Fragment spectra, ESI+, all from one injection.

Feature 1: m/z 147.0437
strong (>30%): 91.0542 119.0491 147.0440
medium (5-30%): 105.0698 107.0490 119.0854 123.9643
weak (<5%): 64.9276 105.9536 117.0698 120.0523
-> The ion is C9H7O2+. Possibly formed in the source. RT = 4.2 min.
Peaks:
147.0440 = C9H7O2+ precursor
119.0491 = C8H7O+ (loss of CO)
91.0542 = C7H7+ (loss of C2O2)

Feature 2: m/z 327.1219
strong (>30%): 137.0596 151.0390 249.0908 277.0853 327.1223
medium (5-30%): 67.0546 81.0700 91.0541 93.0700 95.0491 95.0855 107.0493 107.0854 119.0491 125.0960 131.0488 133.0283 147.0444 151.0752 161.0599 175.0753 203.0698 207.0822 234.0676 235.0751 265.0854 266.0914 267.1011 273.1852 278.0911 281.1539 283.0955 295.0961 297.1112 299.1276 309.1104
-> The ion is C19H19O5+. RT = 4.3 min.
Peaks:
327.1223 = C19H19O5+ precursor
299.1276 = C18H19O4+ (loss of CO)
297.1112 = C18H17O4+ (loss of CH2O)
295.0961 = C18H15O4+ (loss of CH4O)
283.0955 = C17H15O4+ (loss of C2H4O)
277.0853 = C18H13O3+ (loss of CH6O2)
267.1011 = C17H15O3+ (loss of C2H4O2)
265.0854 = C17H13O3+ (loss of C2H6O2)
249.0908 = C17H13O2+ (loss of C2H6O3)
235.0751 = C16H11O2+ (loss of C3H8O3)
203.0698 = C12H11O3+
175.0753 = C11H11O2+
161.0599 = C10H9O2+
151.0752 = C9H11O2+
151.0390 = C8H7O3+
147.0444 = C9H7O2+
137.0596 = C8H9O2+
133.0283 = C8H5O2+
131.0488 = C9H7O+
125.0960 = C8H13O+
119.0491 = C8H7O+
107.0854 = C8H11+
107.0493 = C7H7O+
95.0855 = C7H11+
95.0491 = C6H7O+
93.0700 = C7H9+
91.0541 = C7H7+
81.0700 = C6H9+
67.0546 = C5H7+

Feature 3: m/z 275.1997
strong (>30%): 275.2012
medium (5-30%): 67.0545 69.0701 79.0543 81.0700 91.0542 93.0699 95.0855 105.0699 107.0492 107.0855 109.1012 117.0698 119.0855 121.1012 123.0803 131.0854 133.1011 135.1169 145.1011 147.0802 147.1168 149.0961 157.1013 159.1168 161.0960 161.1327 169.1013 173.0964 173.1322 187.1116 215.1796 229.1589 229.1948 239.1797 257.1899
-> The ion is C18H27O2+. Likely class: Fatty Acyls. RT = 4.4 min.
Peaks:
275.2012 = C18H27O2+ precursor
257.1899 = C18H25O+ (loss of H2O)
239.1797 = C18H23+ (loss of 2 H2O)
229.1948 = C17H25+ (loss of CH2O2)
229.1589 = C16H21O+ (loss of C2H6O)
215.1796 = C16H23+ (loss of C2H4O2)
187.1116 = C13H15O+ (loss of C5H12O)
173.1322 = C13H17+
173.0964 = C12H13O+
161.1327 = C12H17+
161.0960 = C11H13O+
159.1168 = C12H15+
157.1013 = C12H13+
149.0961 = C10H13O+
147.1168 = C11H15+
147.0802 = C10H11O+
145.1011 = C11H13+
135.1169 = C10H15+
133.1011 = C10H13+
131.0854 = C10H11+
123.0803 = C8H11O+
121.1012 = C9H13+
119.0855 = C9H11+
117.0698 = C9H9+
109.1012 = C8H13+
107.0855 = C8H11+
107.0492 = C7H7O+
105.0699 = C8H9+
95.0855 = C7H11+
93.0699 = C7H9+
91.0542 = C7H7+
81.0700 = C6H9+
79.0543 = C6H7+
69.0701 = C5H9+
67.0545 = C5H7+

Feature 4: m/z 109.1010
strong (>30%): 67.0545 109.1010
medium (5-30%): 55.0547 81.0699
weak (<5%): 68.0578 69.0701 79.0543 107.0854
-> The ion is C8H13+. RT = 4.4 min.
Peaks:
109.1010 = C8H13+ precursor
81.0699 = C6H9+ (loss of C2H4)
79.0543 = C6H7+ (loss of C2H6)
67.0545 = C5H7+ (loss of C3H6)
55.0547 = C4H7+ (loss of C4H6)

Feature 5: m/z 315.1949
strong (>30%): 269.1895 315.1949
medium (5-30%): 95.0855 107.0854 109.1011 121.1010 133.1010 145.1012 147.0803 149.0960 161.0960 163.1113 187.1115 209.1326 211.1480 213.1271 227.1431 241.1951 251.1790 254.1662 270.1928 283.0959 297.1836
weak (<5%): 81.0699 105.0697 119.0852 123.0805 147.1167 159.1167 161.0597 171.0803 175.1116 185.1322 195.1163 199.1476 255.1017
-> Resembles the [M+H-H2O]+ spectrum of 7-hydroxy-1,4a-dimethyl-9-oxo-7-propan-2-yl-2,3,4,4b,5,6,10,10a-octahydrophenanthrene-1-carboxylic acid (CC(C)C1(O)C=C2C(=O)CC3C(C)(C(=O)O)CCCC3(C)C2CC1, m/z 317.2111); the precursor differs by -H2. That gives C20H27O3+. The link is tentative. RT = 4.5 min.
Peaks:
315.1949 = C20H27O3+ precursor
269.1895 = C19H25O+ (loss of CH2O2)
251.1790 = C19H23+ (loss of CH2O2 + H2O)
241.1951 = C18H25+ (loss of C2H2O3)
227.1431 = C16H19O+ (loss of C4H8O2)
213.1271 = C15H17O+
211.1480 = C16H19+
209.1326 = C16H17+
199.1476 = C15H19+
195.1163 = C15H15+
187.1115 = C13H15O+
185.1322 = C14H17+
175.1116 = C12H15O+
163.1113 = C11H15O+
161.0960 = C11H13O+
159.1167 = C12H15+
149.0960 = C10H13O+
147.1167 = C11H15+
147.0803 = C10H11O+
145.1012 = C11H13+
133.1010 = C10H13+
123.0805 = C8H11O+
121.1010 = C9H13+
119.0852 = C9H11+
109.1011 = C8H13+
107.0854 = C8H11+
105.0697 = C8H9+
95.0855 = C7H11+
81.0699 = C6H9+

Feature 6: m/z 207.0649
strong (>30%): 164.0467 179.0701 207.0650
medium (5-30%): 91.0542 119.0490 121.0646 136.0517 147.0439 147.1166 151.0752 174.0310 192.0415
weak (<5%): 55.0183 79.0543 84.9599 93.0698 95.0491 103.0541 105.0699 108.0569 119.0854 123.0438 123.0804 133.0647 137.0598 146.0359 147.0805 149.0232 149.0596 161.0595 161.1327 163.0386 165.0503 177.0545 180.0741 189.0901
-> The ion is C11H11O4+. RT = 4.6 min.
Peaks:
207.0650 = C11H11O4+ precursor
192.0415 = C10H8O4+•
179.0701 = C10H11O3+ (loss of CO)
177.0545 = C10H9O3+ (loss of CH2O)
174.0310 = C10H6O3+•
164.0467 = C9H8O3+•
163.0386 = C9H7O3+ (loss of C2H4O)
161.0595 = C10H9O2+ (loss of CH2O2)
151.0752 = C9H11O2+ (loss of C2O2)
149.0596 = C9H9O2+ (loss of C2H2O2)
149.0232 = C8H5O3+ (loss of C3H6O)
147.0439 = C9H7O2+ (loss of C2H4O2)
137.0598 = C8H9O2+ (loss of C3H2O2)
136.0517 = C8H8O2+•
133.0647 = C9H9O+ (loss of C2H2O3)
123.0804 = C8H11O+ (loss of C3O3)
123.0438 = C7H7O2+ (loss of C4H4O2)
121.0646 = C8H9O+ (loss of C3H2O3)
119.0854 = C9H11+ (loss of C2O4)
119.0490 = C8H7O+ (loss of C3H4O3)
105.0699 = C8H9+
103.0541 = C8H7+
95.0491 = C6H7O+
93.0698 = C7H9+
91.0542 = C7H7+
79.0543 = C6H7+
55.0183 = C3H3O+

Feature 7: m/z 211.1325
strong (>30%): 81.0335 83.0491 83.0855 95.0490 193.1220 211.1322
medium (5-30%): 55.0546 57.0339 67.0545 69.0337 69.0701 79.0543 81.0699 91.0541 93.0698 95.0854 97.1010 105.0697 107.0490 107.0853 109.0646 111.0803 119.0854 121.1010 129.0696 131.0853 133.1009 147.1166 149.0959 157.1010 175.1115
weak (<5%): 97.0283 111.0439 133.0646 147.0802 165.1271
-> The ion is C12H19O3+. RT = 4.7 min.
Peaks:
211.1322 = C12H19O3+ precursor
193.1220 = C12H17O2+ (loss of H2O)
175.1115 = C12H15O+ (loss of 2 H2O)
165.1271 = C11H17O+ (loss of CH2O2)
157.1010 = C12H13+ (loss of 3 H2O)
149.0959 = C10H13O+ (loss of C2H6O2)
147.1166 = C11H15+ (loss of CH2O2 + H2O)
147.0802 = C10H11O+ (loss of C2H8O2)
133.1009 = C10H13+ (loss of C2H6O3)
133.0646 = C9H9O+ (loss of C3H10O2)
131.0853 = C10H11+ (loss of C2H8O3)
129.0696 = C10H9+ (loss of C2H10O3)
121.1010 = C9H13+ (loss of C3H6O3)
119.0854 = C9H11+ (loss of C3H8O3)
111.0803 = C7H11O+
111.0439 = C6H7O2+
109.0646 = C7H9O+
107.0853 = C8H11+
107.0490 = C7H7O+
105.0697 = C8H9+
97.1010 = C7H13+
97.0283 = C5H5O2+
95.0854 = C7H11+
95.0490 = C6H7O+
93.0698 = C7H9+
91.0541 = C7H7+
83.0855 = C6H11+
83.0491 = C5H7O+
81.0699 = C6H9+
81.0335 = C5H5O+
79.0543 = C6H7+
69.0701 = C5H9+
69.0337 = C4H5O+
67.0545 = C5H7+
57.0339 = C3H5O+
55.0546 = C4H7+

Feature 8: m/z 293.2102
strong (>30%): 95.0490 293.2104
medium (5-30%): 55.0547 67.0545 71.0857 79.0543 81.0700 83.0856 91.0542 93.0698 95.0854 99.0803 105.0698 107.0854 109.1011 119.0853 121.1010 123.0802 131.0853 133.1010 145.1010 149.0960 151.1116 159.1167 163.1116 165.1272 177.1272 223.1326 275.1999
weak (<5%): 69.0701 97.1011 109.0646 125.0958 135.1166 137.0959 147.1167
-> The ion is C18H29O3+. RT = 4.7 min.
Peaks:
293.2104 = C18H29O3+ precursor
275.1999 = C18H27O2+ (loss of H2O)
223.1326 = C13H19O3+ (loss of C5H10)
177.1272 = C12H17O+
165.1272 = C11H17O+
163.1116 = C11H15O+
159.1167 = C12H15+
151.1116 = C10H15O+
149.0960 = C10H13O+
147.1167 = C11H15+
145.1010 = C11H13+
137.0959 = C9H13O+
135.1166 = C10H15+
133.1010 = C10H13+
131.0853 = C10H11+
125.0958 = C8H13O+
123.0802 = C8H11O+
121.1010 = C9H13+
119.0853 = C9H11+
109.1011 = C8H13+
109.0646 = C7H9O+
107.0854 = C8H11+
105.0698 = C8H9+
99.0803 = C6H11O+
97.1011 = C7H13+
95.0854 = C7H11+
95.0490 = C6H7O+
93.0698 = C7H9+
91.0542 = C7H7+
83.0856 = C6H11+
81.0700 = C6H9+
79.0543 = C6H7+
71.0857 = C5H11+
69.0701 = C5H9+
67.0545 = C5H7+
55.0547 = C4H7+

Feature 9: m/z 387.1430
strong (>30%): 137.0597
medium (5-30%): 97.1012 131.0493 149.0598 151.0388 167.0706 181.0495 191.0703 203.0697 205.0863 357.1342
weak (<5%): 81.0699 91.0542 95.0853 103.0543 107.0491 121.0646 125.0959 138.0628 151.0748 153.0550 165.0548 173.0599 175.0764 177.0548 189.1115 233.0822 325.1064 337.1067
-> The ion is C21H23O7+. RT = 4.8 min.
Peaks:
357.1342 = C20H21O6+ (loss of CH2O)
337.1067 = C20H17O5+ (loss of CH6O2)
205.0863 = C12H13O3+
203.0697 = C12H11O3+
191.0703 = C11H11O3+
181.0495 = C9H9O4+
173.0599 = C11H9O2+
167.0706 = C9H11O3+
151.0388 = C8H7O3+
149.0598 = C9H9O2+
137.0597 = C8H9O2+
131.0493 = C9H7O+
125.0959 = C8H13O+
107.0491 = C7H7O+
97.1012 = C7H13+

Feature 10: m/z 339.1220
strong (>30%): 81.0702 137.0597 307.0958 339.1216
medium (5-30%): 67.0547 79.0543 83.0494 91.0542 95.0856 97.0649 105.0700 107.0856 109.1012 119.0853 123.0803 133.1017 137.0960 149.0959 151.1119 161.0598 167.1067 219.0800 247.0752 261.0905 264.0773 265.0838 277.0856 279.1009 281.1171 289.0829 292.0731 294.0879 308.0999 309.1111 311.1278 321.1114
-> The ion is C20H19O5+. RT = 4.8 min.
Peaks:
339.1216 = C20H19O5+ precursor
321.1114 = C20H17O4+ (loss of H2O)
311.1278 = C19H19O4+ (loss of CO)
309.1111 = C19H17O4+ (loss of CH2O)
307.0958 = C19H15O4+ (loss of CH4O)
294.0879 = C18H14O4+•
292.0731 = C18H12O4+•
281.1171 = C18H17O3+ (loss of C2H2O2)
279.1009 = C18H15O3+ (loss of C2H4O2)
277.0856 = C18H13O3+ (loss of C2H6O2)
264.0773 = C17H12O3+•
261.0905 = C18H13O2+ (loss of C2H6O3)
247.0752 = C17H11O2+ (loss of C3H8O3)
219.0800 = C16H11O+
161.0598 = C10H9O2+
149.0959 = C10H13O+
137.0960 = C9H13O+
137.0597 = C8H9O2+
133.1017 = C10H13+
123.0803 = C8H11O+
119.0853 = C9H11+
109.1012 = C8H13+
107.0856 = C8H11+
105.0700 = C8H9+
97.0649 = C6H9O+
95.0856 = C7H11+
91.0542 = C7H7+
83.0494 = C5H7O+
81.0702 = C6H9+
79.0543 = C6H7+
67.0547 = C5H7+

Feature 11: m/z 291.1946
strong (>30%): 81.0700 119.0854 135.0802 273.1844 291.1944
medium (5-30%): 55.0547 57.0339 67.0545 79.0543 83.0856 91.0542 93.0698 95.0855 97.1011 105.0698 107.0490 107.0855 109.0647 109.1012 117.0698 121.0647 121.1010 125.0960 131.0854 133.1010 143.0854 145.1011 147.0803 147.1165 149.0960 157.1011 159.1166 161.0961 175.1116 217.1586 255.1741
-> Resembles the [M+H-2H2O]+ spectrum of FA 18:2;O3 (m/z 293.2111); the precursor differs by -H2. That gives C18H27O3+. Treat the relationship as a lead only. RT = 4.9 min.
Peaks:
291.1944 = C18H27O3+ precursor
273.1844 = C18H25O2+ (loss of H2O)
255.1741 = C18H23O+ (loss of 2 H2O)
161.0961 = C11H13O+
159.1166 = C12H15+
157.1011 = C12H13+
149.0960 = C10H13O+
147.1165 = C11H15+
147.0803 = C10H11O+
145.1011 = C11H13+
143.0854 = C11H11+
135.0802 = C9H11O+
133.1010 = C10H13+
131.0854 = C10H11+
125.0960 = C8H13O+
121.1010 = C9H13+
121.0647 = C8H9O+
119.0854 = C9H11+
117.0698 = C9H9+
109.1012 = C8H13+
109.0647 = C7H9O+
107.0855 = C8H11+
107.0490 = C7H7O+
105.0698 = C8H9+
97.1011 = C7H13+
95.0855 = C7H11+
93.0698 = C7H9+
91.0542 = C7H7+
83.0856 = C6H11+
81.0700 = C6H9+
79.0543 = C6H7+
67.0545 = C5H7+
55.0547 = C4H7+

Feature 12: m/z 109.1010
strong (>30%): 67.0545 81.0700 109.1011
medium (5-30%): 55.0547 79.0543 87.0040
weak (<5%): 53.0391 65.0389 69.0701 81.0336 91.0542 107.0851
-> The ion is C8H13+. RT = 4.9 min.
Peaks:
109.1011 = C8H13+ precursor
81.0700 = C6H9+ (loss of C2H4)
79.0543 = C6H7+ (loss of C2H6)
67.0545 = C5H7+ (loss of C3H6)
55.0547 = C4H7+ (loss of C4H6)

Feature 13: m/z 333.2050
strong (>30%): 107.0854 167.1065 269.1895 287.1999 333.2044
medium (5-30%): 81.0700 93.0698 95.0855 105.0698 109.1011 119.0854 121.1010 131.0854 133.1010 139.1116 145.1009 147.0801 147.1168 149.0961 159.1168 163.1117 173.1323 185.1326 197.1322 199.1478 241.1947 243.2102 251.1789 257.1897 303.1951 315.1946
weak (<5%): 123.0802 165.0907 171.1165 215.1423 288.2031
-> The ion is C20H29O4+. RT = 5.0 min.
Peaks:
333.2044 = C20H29O4+ precursor
315.1946 = C20H27O3+ (loss of H2O)
303.1951 = C19H27O3+ (loss of CH2O)
287.1999 = C19H27O2+ (loss of CH2O2)
269.1895 = C19H25O+ (loss of CH2O2 + H2O)
257.1897 = C18H25O+ (loss of C2H4O3)
251.1789 = C19H23+ (loss of CH6O4)
243.2102 = C18H27+ (loss of C2H2O4)
241.1947 = C18H25+ (loss of C2H4O4)
215.1423 = C15H19O+
199.1478 = C15H19+
197.1322 = C15H17+
185.1326 = C14H17+
173.1323 = C13H17+
171.1165 = C13H15+
167.1065 = C10H15O2+
165.0907 = C10H13O2+
163.1117 = C11H15O+
159.1168 = C12H15+
149.0961 = C10H13O+
147.1168 = C11H15+
147.0801 = C10H11O+
145.1009 = C11H13+
139.1116 = C9H15O+
133.1010 = C10H13+
131.0854 = C10H11+
123.0802 = C8H11O+
121.1010 = C9H13+
119.0854 = C9H11+
109.1011 = C8H13+
107.0854 = C8H11+
105.0698 = C8H9+
95.0855 = C7H11+
93.0698 = C7H9+
81.0700 = C6H9+

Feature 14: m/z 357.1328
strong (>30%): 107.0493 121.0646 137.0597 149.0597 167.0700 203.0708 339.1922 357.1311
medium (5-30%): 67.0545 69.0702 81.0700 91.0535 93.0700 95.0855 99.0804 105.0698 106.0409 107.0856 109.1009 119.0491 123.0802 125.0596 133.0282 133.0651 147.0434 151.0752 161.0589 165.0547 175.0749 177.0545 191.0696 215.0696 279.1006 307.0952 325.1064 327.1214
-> Tentative composition C20H21O6+. RT = 5.0 min.
Peaks:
357.1311 = C20H21O6+ precursor
327.1214 = C19H19O5+ (loss of CH2O)
325.1064 = C19H17O5+ (loss of CH4O)
307.0952 = C19H15O4+ (loss of CH6O2)
279.1006 = C18H15O3+ (loss of C2H6O3)
215.0696 = C13H11O3+
203.0708 = C12H11O3+
191.0696 = C11H11O3+
177.0545 = C10H9O3+
175.0749 = C11H11O2+
167.0700 = C9H11O3+
165.0547 = C9H9O3+
161.0589 = C10H9O2+
151.0752 = C9H11O2+
149.0597 = C9H9O2+
147.0434 = C9H7O2+
137.0597 = C8H9O2+
133.0651 = C9H9O+
133.0282 = C8H5O2+
125.0596 = C7H9O2+
123.0802 = C8H11O+
121.0646 = C8H9O+
119.0491 = C8H7O+
109.1009 = C8H13+
107.0856 = C8H11+
107.0493 = C7H7O+
106.0409 = C7H6O+•
105.0698 = C8H9+
99.0804 = C6H11O+
95.0855 = C7H11+
93.0700 = C7H9+
91.0535 = C7H7+
81.0700 = C6H9+
69.0702 = C5H9+
67.0545 = C5H7+

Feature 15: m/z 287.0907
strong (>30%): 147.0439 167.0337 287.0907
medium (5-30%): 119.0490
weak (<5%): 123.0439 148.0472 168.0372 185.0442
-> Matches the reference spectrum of Sakuranetin. Formula C16H14O5, ion [M+H]+, structure COc1cc(O)c2c(c1)OC(c1ccc(O)cc1)CC2=O. RT = 5.0 min.
Peaks:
287.0907 = C16H15O5+ precursor
167.0337 = C8H7O4+
147.0439 = C9H7O2+
123.0439 = C7H7O2+
119.0490 = C8H7O+

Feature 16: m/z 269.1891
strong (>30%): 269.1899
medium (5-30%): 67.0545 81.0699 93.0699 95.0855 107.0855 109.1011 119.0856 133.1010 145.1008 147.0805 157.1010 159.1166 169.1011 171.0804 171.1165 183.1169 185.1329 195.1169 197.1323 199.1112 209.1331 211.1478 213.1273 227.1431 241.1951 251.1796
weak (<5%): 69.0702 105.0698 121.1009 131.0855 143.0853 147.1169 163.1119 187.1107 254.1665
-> The ion is C19H25O+. RT = 5.0 min.
Peaks:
269.1899 = C19H25O+ precursor
254.1665 = C18H22O+•
251.1796 = C19H23+ (loss of H2O)
241.1951 = C18H25+ (loss of CO)
227.1431 = C16H19O+ (loss of C3H6)
213.1273 = C15H17O+ (loss of C4H8)
211.1478 = C16H19+ (loss of C3H6O)
209.1331 = C16H17+ (loss of C3H8O)
199.1112 = C14H15O+ (loss of C5H10)
197.1323 = C15H17+ (loss of C4H8O)
195.1169 = C15H15+ (loss of C4H10O)
187.1107 = C13H15O+ (loss of C6H10)
185.1329 = C14H17+ (loss of C5H8O)
183.1169 = C14H15+ (loss of C5H10O)
171.1165 = C13H15+ (loss of C6H10O)
171.0804 = C12H11O+ (loss of C7H14)
169.1011 = C13H13+
163.1119 = C11H15O+
159.1166 = C12H15+
157.1010 = C12H13+
147.1169 = C11H15+
147.0805 = C10H11O+
145.1008 = C11H13+
143.0853 = C11H11+
133.1010 = C10H13+
131.0855 = C10H11+
121.1009 = C9H13+
119.0856 = C9H11+
109.1011 = C8H13+
107.0855 = C8H11+
105.0698 = C8H9+
95.0855 = C7H11+
93.0699 = C7H9+
81.0699 = C6H9+
69.0702 = C5H9+
67.0545 = C5H7+

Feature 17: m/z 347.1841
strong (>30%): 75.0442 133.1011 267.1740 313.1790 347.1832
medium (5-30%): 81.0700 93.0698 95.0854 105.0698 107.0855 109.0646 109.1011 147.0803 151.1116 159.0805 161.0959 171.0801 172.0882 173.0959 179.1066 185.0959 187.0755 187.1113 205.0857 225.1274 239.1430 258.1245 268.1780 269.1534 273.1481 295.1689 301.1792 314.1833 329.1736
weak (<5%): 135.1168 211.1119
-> Tentative composition C20H27O5+. RT = 5.1 min.
Peaks:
347.1832 = C20H27O5+ precursor
329.1736 = C20H25O4+ (loss of H2O)
301.1792 = C19H25O3+ (loss of CH2O2)
273.1481 = C17H21O3+ (loss of C3H6O2)
269.1534 = C18H21O2+ (loss of C2H6O3)
267.1740 = C19H23O+ (loss of CH4O4)
239.1430 = C17H19O+
225.1274 = C16H17O+
211.1119 = C15H15O+
205.0857 = C12H13O3+
187.1113 = C13H15O+
187.0755 = C12H11O2+
185.0959 = C13H13O+
179.1066 = C11H15O2+
173.0959 = C12H13O+
172.0882 = C12H12O+•
171.0801 = C12H11O+
161.0959 = C11H13O+
159.0805 = C11H11O+
151.1116 = C10H15O+
147.0803 = C10H11O+
135.1168 = C10H15+
133.1011 = C10H13+
109.1011 = C8H13+
109.0646 = C7H9O+
107.0855 = C8H11+
105.0698 = C8H9+
95.0854 = C7H11+
93.0698 = C7H9+
81.0700 = C6H9+
75.0442 = C3H7O2+

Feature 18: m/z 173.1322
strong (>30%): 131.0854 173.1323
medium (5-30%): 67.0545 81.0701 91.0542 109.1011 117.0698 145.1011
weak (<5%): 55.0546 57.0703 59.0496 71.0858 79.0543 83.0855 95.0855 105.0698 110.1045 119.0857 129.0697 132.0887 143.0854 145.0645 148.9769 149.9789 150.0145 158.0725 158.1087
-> The ion is C13H17+. RT = 5.1 min.
Possible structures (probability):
0.19 1,1,6-Trimethyl-1,2-dihydronaphthalene, Cc1ccc2c(c1)C=CCC2(C)C as [M+H]+
0.09 4,6,7-trimethyl-1,2,3,4-tetrahydronaphthalen-1-ol, Cc1cc2c(cc1C)C(O)CCC2C as [M+H-H2O]+
0.05 2,2,4,7-tetramethyl-1,3-dihydroinden-1-ol, Cc1ccc(C)c2c1CC(C)(C)C2O as [M+H-H2O]+
0.67 something else
Peaks:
173.1323 = C13H17+ precursor
145.1011 = C11H13+ (loss of C2H4)
131.0854 = C10H11+ (loss of C3H6)
119.0857 = C9H11+ (loss of C4H6)
117.0698 = C9H9+ (loss of C4H8)
109.1011 = C8H13+ (loss of C5H4)
105.0698 = C8H9+ (loss of C5H8)
91.0542 = C7H7+ (loss of C6H10)
81.0701 = C6H9+ (loss of C7H8)
67.0545 = C5H7+

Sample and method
MS platform: Q Exactive
Preparation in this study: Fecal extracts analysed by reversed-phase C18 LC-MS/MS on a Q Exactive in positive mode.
Run type: medium control
Data set: ONR Primary - Rat - fecal
Tags: ONR, Stool, metabolomics, sleep, GNPS
